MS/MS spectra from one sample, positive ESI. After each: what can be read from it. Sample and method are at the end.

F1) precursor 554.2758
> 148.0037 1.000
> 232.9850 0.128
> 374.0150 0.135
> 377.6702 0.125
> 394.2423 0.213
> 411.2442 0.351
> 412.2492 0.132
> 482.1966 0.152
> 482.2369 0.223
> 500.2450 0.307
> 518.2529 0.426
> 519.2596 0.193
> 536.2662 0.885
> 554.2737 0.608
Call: Ion formula C26H45NNaO8S+; adduct and structure open. Class: Steroids and steroid derivatives. Confidence 0.97. It comes off at 309 s.
Assigned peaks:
554.2737 precursor
536.2662 C26H43NNaO7S+ (loss of H2O)
482.1966 C22H35NaO8S+•
411.2442 C22H37NO4S+•

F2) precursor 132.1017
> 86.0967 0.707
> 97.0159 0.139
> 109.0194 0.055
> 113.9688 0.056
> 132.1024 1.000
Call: Ion C6H14NO2+, likely [M+H]+ of C6H13NO2; structure open. Class: Carboxylic acids and derivatives. Confidence 0.98. It comes off at 467 s.
Candidates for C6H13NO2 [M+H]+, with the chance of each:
Isoleucine, CCC(C)C(N)C(=O)O (0.27)
Leucine, CC(C)CC(N)C(=O)O (0.05)
none of these (0.68)
Assigned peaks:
132.1024 precursor
86.0967 C5H12N+ (loss of CH2O2)

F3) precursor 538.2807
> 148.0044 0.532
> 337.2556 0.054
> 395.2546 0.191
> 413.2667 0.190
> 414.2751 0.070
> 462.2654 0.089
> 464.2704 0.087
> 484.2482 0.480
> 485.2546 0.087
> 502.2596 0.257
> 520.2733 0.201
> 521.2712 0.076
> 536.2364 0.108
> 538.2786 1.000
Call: Putatively Taurocholic acid (C26H45NO7S, [M+Na]+): CC(CCC(=O)NCCS(=O)(=O)O)C1CCC2C3C(O)CC4CC(O)CCC4(C)C3CC(O)C12C Alternative with the same formula: (((3a,7a,14a)-3,7,14-trihydroxy-24-oxocholan-24-yl)amino)ethanesulfonic acid (CC(CCC(=O)NCCS(=O)(=O)O)C1CCC2(O)C3C(O)CC4CC(O)CCC4(C)C3CCC12C). Belongs to Steroids and steroid derivatives. It comes off at 355 s.
Assigned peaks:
538.2786 precursor
413.2667 C24H38NaO4+
337.2556 C21H37OS+
148.0044 C2H7NNaO3S+

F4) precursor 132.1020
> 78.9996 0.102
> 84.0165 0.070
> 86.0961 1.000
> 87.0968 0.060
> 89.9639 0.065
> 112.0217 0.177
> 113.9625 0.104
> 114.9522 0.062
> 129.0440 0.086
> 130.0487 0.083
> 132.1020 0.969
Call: Ion C6H14NO2+, likely [M+H]+ of C6H13NO2; structure open. Class: Carboxylic acids and derivatives. Confidence 0.97. It comes off at 403 s.
Candidates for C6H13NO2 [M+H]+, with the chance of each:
Leucine, CC(C)CC(N)C(=O)O (0.30)
Isoleucine, CCC(C)C(N)C(=O)O (0.05)
none of these (0.65)
Assigned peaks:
132.1020 precursor
86.0961 C5H12N+ (loss of CH2O2)

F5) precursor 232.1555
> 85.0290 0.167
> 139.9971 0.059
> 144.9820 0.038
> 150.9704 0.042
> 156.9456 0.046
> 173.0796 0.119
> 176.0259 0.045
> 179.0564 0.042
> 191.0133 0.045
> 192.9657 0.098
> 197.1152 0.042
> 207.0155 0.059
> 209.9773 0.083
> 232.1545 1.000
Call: Lipid: CAR 4:0 (C11H21NO4, [M+H]+). It comes off at 141 s.
Assigned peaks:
232.1545 precursor
85.0290 C4H5O2+

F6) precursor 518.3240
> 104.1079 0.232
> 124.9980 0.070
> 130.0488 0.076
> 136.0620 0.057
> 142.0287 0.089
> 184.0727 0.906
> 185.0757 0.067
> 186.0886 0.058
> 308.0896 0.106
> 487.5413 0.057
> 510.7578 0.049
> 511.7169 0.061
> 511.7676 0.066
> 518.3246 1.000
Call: LPC 18:3, C26H48NO7P, [M+H]+; lysophosphatidylcholine by its class-specific fragments. It comes off at 471 s.
Assigned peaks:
518.3246 precursor
308.0896 C11H19NO7P+
186.0886 C5H17NO4P+
184.0727 C5H15NO4P+
130.0488 C5H8NO3+

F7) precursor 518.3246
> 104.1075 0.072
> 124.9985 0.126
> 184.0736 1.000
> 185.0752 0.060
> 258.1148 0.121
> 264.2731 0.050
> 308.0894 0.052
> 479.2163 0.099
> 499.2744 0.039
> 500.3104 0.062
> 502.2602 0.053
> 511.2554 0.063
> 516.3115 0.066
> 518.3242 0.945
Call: lysophosphatidylcholine; LPC 18:3; C26H48NO7P; [M+H]+. Double-bond position and branching are not determined. It comes off at 470 s.
Assigned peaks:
518.3242 precursor
500.3104 C26H47NO6P+ (loss of H2O)
308.0894 C11H19NO7P+
184.0736 C5H15NO4P+
104.1075 C5H14NO+

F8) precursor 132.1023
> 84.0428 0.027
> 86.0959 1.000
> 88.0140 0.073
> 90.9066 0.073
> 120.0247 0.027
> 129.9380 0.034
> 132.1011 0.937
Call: Ion C6H14NO2+, likely [M+H]+ of C6H13NO2; structure open. Class: Carboxylic acids and derivatives. Confidence 0.98. It comes off at 436 s.
Candidates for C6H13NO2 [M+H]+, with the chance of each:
Isoleucine, CCC(C)C(N)C(=O)O (0.18)
Leucine, CC(C)CC(N)C(=O)O (0.06)
none of these (0.76)
Assigned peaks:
132.1011 precursor
86.0959 C5H12N+ (loss of CH2O2)

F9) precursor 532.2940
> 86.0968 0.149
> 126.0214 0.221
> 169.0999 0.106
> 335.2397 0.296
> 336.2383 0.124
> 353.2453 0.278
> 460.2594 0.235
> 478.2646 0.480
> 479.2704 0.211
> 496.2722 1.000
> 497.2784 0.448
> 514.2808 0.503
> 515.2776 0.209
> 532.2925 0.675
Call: Ion C26H46NO8S+, likely [M+H]+ of C26H45NO8S; structure open. Class: Steroids and steroid derivatives. Confidence 0.92. It comes off at 300 s.
Assigned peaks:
532.2925 precursor
514.2808 C26H44NO7S+ (loss of H2O)
496.2722 C26H42NO6S+ (loss of 2 H2O)
353.2453 C24H33O2+
336.2383 C16H34NO6+
335.2397 C21H35OS+
126.0214 C2H8NO3S+
86.0968 C5H12N+

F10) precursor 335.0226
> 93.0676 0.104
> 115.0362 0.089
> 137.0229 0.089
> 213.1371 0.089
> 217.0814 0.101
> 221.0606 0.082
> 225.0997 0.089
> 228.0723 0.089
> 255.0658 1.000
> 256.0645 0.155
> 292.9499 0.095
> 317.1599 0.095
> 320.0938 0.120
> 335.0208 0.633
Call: No annotation. It comes off at 279 s.

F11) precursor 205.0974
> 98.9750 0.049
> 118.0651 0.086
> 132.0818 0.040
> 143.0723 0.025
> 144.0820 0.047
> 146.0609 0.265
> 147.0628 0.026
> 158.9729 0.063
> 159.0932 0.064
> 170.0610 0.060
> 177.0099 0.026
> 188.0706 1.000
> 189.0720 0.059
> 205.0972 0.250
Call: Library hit: Tryptophan; C11H12N2O2; [M+H]+; NC(Cc1c[nH]c2ccccc12)C(=O)O. The spectrum does not separate it from O=C(O)CNCc1c[nH]c2ccccc12. Class: Indoles and derivatives. It comes off at 162 s.
Assigned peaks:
205.0972 precursor
188.0706 C11H10NO2+ (loss of NH3)
146.0609 C9H8NO+ (loss of C2H5NO)
118.0651 C8H8N+ (loss of C3H5NO2)

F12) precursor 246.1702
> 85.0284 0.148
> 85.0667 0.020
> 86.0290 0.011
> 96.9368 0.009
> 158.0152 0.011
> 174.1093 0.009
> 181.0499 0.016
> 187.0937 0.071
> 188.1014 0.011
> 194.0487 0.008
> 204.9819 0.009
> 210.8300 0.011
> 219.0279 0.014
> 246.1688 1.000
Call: Ion formula C12H24NO4+; adduct and structure open. Confidence 0.99. It comes off at 216 s.
Assigned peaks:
246.1688 precursor
85.0284 C4H5O2+

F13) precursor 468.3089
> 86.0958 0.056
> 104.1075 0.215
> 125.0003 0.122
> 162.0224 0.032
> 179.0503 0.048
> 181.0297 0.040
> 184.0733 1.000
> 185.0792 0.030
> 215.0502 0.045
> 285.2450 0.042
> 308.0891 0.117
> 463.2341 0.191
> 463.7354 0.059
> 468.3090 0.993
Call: Level 3: LPC 14:0 | C22H46NO7P | [M+H]+. It comes off at 463 s.
Assigned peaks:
468.3090 precursor
184.0733 C5H15NO4P+
125.0003 C2H6O4P+
104.1075 C5H14NO+
86.0958 C5H12N+

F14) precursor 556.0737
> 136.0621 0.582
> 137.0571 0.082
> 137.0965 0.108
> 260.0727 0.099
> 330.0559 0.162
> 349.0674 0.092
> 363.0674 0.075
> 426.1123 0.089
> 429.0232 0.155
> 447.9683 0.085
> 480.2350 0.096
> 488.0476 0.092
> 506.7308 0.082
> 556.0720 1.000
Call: Not annotated. It comes off at 205 s.

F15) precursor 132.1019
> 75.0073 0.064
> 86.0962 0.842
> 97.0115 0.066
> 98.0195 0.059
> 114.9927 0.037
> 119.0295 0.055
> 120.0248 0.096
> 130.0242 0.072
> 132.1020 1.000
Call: Ion C6H14NO2+, likely [M+H]+ of C6H13NO2; structure open. Class: Carboxylic acids and derivatives. Confidence 0.96. It comes off at 401 s.
Candidates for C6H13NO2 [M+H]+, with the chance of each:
Leucine, CC(C)CC(N)C(=O)O (0.47)
none of these (0.53)
Assigned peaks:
132.1020 precursor
86.0962 C5H12N+ (loss of CH2O2)

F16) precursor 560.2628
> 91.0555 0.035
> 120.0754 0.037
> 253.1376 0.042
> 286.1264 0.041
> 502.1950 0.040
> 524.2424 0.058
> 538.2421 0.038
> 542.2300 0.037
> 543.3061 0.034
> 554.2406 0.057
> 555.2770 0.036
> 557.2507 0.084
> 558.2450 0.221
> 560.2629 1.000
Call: No annotation. It comes off at 358 s.

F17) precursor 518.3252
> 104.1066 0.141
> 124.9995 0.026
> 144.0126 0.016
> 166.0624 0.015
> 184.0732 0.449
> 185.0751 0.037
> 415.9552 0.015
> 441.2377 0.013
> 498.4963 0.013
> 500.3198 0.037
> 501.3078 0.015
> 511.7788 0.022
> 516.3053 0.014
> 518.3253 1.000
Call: Lipid: LPC 18:3 (C26H48NO7P, [M+H]+). The chain is known only by its carbons and double bonds. It comes off at 474 s.
Assigned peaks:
518.3253 precursor
184.0732 C5H15NO4P+
124.9995 C2H6O4P+
104.1066 C5H14NO+

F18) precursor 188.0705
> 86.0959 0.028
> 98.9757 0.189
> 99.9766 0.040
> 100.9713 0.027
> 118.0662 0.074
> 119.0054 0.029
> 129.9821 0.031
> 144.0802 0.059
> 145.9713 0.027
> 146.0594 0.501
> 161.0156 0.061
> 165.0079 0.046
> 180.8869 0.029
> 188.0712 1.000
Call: Ion formula C11H10NO2+; adduct and structure open. Confidence 0.99. It comes off at 135 s.
Assigned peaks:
188.0712 precursor
146.0594 C9H8NO+ (loss of C2H2O)
144.0802 C10H10N+ (loss of CO2)

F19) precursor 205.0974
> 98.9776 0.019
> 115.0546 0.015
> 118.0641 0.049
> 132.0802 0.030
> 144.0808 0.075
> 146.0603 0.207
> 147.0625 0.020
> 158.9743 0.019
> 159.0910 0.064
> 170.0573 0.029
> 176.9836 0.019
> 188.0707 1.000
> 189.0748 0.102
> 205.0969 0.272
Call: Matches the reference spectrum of Tryptophan. Formula C11H12N2O2, ion [M+H]+, structure NC(Cc1c[nH]c2ccccc12)C(=O)O. The isomer O=C(O)CNCc1c[nH]c2ccccc12 fits about as well. (Organoheterocyclic compounds > Indoles and derivatives). It comes off at 175 s.
Assigned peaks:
205.0969 precursor
188.0707 C11H10NO2+ (loss of NH3)
159.0910 C10H11N2+ (loss of CH2O2)
146.0603 C9H8NO+ (loss of C2H5NO)
144.0808 C10H10N+ (loss of CH3NO2)
132.0802 C9H10N+ (loss of C2H3NO2)
118.0641 C8H8N+ (loss of C3H5NO2)

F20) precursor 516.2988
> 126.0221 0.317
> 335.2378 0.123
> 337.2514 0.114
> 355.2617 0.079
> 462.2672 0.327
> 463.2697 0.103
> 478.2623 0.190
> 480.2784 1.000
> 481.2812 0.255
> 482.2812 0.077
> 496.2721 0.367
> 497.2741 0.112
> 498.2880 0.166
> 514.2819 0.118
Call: Level 3: C26H45NO7S | [M+H]+ | taurohyocholic acid or isomer | O=S(=O)(O)CCNC(=O)CCC(C)C1CCC2C3C(O)C(O)C4CC(O)CCC4(C)C3CCC12C. Compound class: Steroids and steroid derivatives. It comes off at 330 s.
Assigned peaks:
498.2880 C26H44NO6S+ (loss of H2O)
480.2784 C26H42NO5S+ (loss of 2 H2O)
462.2672 C26H40NO4S+ (loss of 3 H2O)
355.2617 C24H35O2+
337.2514 C24H33O+
126.0221 C2H8NO3S+

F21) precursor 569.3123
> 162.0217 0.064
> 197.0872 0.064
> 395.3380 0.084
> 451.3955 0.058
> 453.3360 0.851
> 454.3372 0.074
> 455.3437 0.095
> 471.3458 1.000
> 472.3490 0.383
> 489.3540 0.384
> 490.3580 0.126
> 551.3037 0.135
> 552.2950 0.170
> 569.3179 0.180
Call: Ion C28H50NaO8S+, likely [M+Na]+ of C28H50O8S; structure open. Class: Steroids and steroid derivatives. Confidence 0.90. It comes off at 418 s.
Assigned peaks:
569.3179 precursor
551.3037 C28H48NaO7S+ (loss of H2O)
489.3540 C28H50NaO5+ (loss of SO3)
471.3458 C28H48NaO4+ (loss of H2O4S)
453.3360 C25H50NaO3S+

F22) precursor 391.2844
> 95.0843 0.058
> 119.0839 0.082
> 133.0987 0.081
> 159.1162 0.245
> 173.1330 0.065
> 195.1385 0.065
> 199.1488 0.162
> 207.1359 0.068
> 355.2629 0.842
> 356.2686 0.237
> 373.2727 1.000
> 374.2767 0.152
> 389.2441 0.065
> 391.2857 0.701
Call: Ion formula C24H39O4+; adduct and structure open. Class: Steroids and steroid derivatives. Confidence 1.00. It comes off at 391 s.
Assigned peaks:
391.2857 precursor
373.2727 C24H37O3+ (loss of H2O)
355.2629 C24H35O2+ (loss of 2 H2O)
199.1488 C15H19+
195.1385 C12H19O2+
173.1330 C13H17+
159.1162 C12H15+

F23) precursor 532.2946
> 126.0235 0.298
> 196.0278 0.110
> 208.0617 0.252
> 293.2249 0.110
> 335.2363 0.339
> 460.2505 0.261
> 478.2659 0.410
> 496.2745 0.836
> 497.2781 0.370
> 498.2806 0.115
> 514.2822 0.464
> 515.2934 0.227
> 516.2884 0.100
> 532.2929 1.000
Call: Ion C26H46NO8S+, likely [M+H]+ of C26H45NO8S; structure open. Class: Steroids and steroid derivatives. Confidence 0.94. It comes off at 299 s.
Assigned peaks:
532.2929 precursor
515.2934 C26H45NO7S+•
514.2822 C26H44NO7S+ (loss of H2O)
496.2745 C26H42NO6S+ (loss of 2 H2O)
460.2505 C26H38NO4S+ (loss of H8O4)
335.2363 C24H31O+
196.0278 C5H10NO5S+

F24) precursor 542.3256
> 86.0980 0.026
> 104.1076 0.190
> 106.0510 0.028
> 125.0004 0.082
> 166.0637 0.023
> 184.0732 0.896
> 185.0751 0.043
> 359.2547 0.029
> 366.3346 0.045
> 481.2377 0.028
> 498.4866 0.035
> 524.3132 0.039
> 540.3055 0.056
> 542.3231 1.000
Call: Fragments are those of a lysophosphatidylcholine. Mass fits LPC 20:5, C28H48NO7P, as [M+H]+. It comes off at 471 s.
Assigned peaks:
542.3231 precursor
524.3132 C28H47NO6P+ (loss of H2O)
366.3346 C23H44NO2+
184.0732 C5H15NO4P+
125.0004 C2H6O4P+
104.1076 C5H14NO+

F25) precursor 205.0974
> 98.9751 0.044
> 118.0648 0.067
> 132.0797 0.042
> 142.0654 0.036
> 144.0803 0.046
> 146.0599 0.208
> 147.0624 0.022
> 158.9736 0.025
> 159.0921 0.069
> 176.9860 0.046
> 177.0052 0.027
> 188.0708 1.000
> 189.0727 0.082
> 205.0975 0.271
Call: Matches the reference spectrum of Tryptophan. Formula C11H12N2O2, ion [M+H]+, structure NC(Cc1c[nH]c2ccccc12)C(=O)O. Ambiguous: O=C(O)CNCc1c[nH]c2ccccc12 fits too. Compound class: Organoheterocyclic compounds / Indoles and derivatives. It comes off at 164 s.
Assigned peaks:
205.0975 precursor
188.0708 C11H10NO2+ (loss of NH3)
159.0921 C10H11N2+ (loss of CH2O2)
146.0599 C9H8NO+ (loss of C2H5NO)
144.0803 C10H10N+ (loss of CH3NO2)
132.0797 C9H10N+ (loss of C2H3NO2)
118.0648 C8H8N+ (loss of C3H5NO2)

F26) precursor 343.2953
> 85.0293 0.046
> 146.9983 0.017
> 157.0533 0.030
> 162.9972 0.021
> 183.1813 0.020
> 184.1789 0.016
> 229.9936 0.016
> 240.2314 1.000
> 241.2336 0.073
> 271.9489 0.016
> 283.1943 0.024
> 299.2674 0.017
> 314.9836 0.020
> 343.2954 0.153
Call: Ion formula C19H39N2O3+; adduct and structure open. Class: Carboxylic acids and derivatives. Confidence 0.97. It comes off at 408 s.
Assigned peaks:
343.2954 precursor
240.2314 C15H30NO+
85.0293 C4H5O2+

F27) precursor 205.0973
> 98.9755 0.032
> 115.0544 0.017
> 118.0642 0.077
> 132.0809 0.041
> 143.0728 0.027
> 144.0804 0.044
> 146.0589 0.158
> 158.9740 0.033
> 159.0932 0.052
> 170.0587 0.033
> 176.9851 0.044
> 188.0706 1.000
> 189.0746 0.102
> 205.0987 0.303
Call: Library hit: Tryptophan; C11H12N2O2; [M+H]+; NC(Cc1c[nH]c2ccccc12)C(=O)O. Could also be O=C(O)CNCc1c[nH]c2ccccc12. (Organoheterocyclic compounds / Indoles and derivatives). It comes off at 165 s.
Assigned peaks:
205.0987 precursor
188.0706 C11H10NO2+ (loss of NH3)
146.0589 C9H8NO+ (loss of C2H5NO)
144.0804 C10H10N+ (loss of CH3NO2)
132.0809 C9H10N+ (loss of C2H3NO2)
118.0642 C8H8N+ (loss of C3H5NO2)

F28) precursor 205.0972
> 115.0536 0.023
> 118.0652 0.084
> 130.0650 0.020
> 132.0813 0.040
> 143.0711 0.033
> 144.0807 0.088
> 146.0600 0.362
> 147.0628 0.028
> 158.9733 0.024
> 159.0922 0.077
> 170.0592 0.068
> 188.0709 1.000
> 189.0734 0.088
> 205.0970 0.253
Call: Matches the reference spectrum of Tryptophan. Formula C11H12N2O2, ion [M+H]+, structure NC(Cc1c[nH]c2ccccc12)C(=O)O. Alternative with the same formula: O=C(O)CNCc1c[nH]c2ccccc12. Belongs to Indoles and derivatives. It comes off at 175 s.
Assigned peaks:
205.0970 precursor
188.0709 C11H10NO2+ (loss of NH3)
170.0592 C11H8NO+ (loss of H2O + NH3)
159.0922 C10H11N2+ (loss of CH2O2)
146.0600 C9H8NO+ (loss of C2H5NO)
144.0807 C10H10N+ (loss of CH3NO2)
132.0813 C9H10N+ (loss of C2H3NO2)
130.0650 C9H8N+ (loss of C2H5NO2)
118.0652 C8H8N+ (loss of C3H5NO2)
115.0536 C9H7+ (loss of C2H6N2O2)

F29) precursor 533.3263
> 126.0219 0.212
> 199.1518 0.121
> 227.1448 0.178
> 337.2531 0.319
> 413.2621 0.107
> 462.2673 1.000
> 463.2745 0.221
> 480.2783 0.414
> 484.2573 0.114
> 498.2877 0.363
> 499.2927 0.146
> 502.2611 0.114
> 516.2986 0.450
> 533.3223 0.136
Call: Tentative: Taurocholic acid (C26H45NO7S, [M+NH4]+), CC(CCC(=O)NCCS(=O)(=O)O)C1CCC2C3C(O)CC4CC(O)CCC4(C)C3CC(O)C12C, or a close isomer. (Steroids and steroid derivatives). It comes off at 352 s.
Assigned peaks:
533.3223 precursor
516.2986 C26H46NO7S+ (loss of NH3)
498.2877 C26H44NO6S+ (loss of H2O + NH3)
480.2783 C26H42NO5S+ (loss of 2 H2O + NH3)
462.2673 C26H40NO4S+ (loss of H9NO3)
227.1448 C13H23OS+
199.1518 C12H23S+
126.0219 C2H8NO3S+

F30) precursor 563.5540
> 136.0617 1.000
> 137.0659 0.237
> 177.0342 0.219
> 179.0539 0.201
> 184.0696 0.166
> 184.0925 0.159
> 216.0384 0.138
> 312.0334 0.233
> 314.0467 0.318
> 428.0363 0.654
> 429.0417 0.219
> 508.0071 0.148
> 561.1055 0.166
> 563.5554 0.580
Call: No confident match or formula. It comes off at 202 s.

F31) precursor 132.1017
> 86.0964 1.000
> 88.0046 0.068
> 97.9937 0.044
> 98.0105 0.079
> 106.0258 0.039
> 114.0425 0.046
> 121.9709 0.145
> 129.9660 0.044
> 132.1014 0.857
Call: Ion C6H14NO2+, likely [M+H]+ of C6H13NO2; structure open. Class: Carboxylic acids and derivatives. Confidence 0.94. It comes off at 469 s.
Candidates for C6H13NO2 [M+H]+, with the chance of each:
Leucine, CC(C)CC(N)C(=O)O (0.28)
Isoleucine, CCC(C)C(N)C(=O)O (0.13)
none of these (0.59)
Assigned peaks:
132.1014 precursor
86.0964 C5H12N+ (loss of CH2O2)

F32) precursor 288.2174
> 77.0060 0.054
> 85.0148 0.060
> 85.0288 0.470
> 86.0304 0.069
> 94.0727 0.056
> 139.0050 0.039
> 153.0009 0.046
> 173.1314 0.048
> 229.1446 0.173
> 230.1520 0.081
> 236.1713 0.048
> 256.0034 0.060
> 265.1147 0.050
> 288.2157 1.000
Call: Ion formula C15H30NO4+; adduct and structure open. Class: Fatty Acyls. Confidence 0.99. It comes off at 329 s.
Assigned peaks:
288.2157 precursor
173.1314 C13H17+
85.0288 C4H5O2+

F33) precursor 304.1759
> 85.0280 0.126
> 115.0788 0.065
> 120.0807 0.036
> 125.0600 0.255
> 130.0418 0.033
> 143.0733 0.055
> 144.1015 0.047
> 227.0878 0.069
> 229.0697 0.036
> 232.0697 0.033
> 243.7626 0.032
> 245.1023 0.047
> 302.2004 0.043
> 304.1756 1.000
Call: CAR 7:1;O2, C14H25NO6, [M+H]+; acylcarnitine by its class-specific fragments. It comes off at 202 s.
Assigned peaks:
304.1756 precursor
245.1023 C11H17O6+ (loss of C3H9N)
144.1015 C7H14NO2+
143.0733 C10H9N+•
130.0418 C9H6O+•
125.0600 C7H9O2+
120.0807 C8H10N+
85.0280 C4H5O2+

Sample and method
MS platform: maXis
Study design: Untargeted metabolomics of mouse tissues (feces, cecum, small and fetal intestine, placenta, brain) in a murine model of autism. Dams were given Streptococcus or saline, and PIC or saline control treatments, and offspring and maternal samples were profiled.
Run type: pooled QC
Title: CalTech murine model autism study
Keywords: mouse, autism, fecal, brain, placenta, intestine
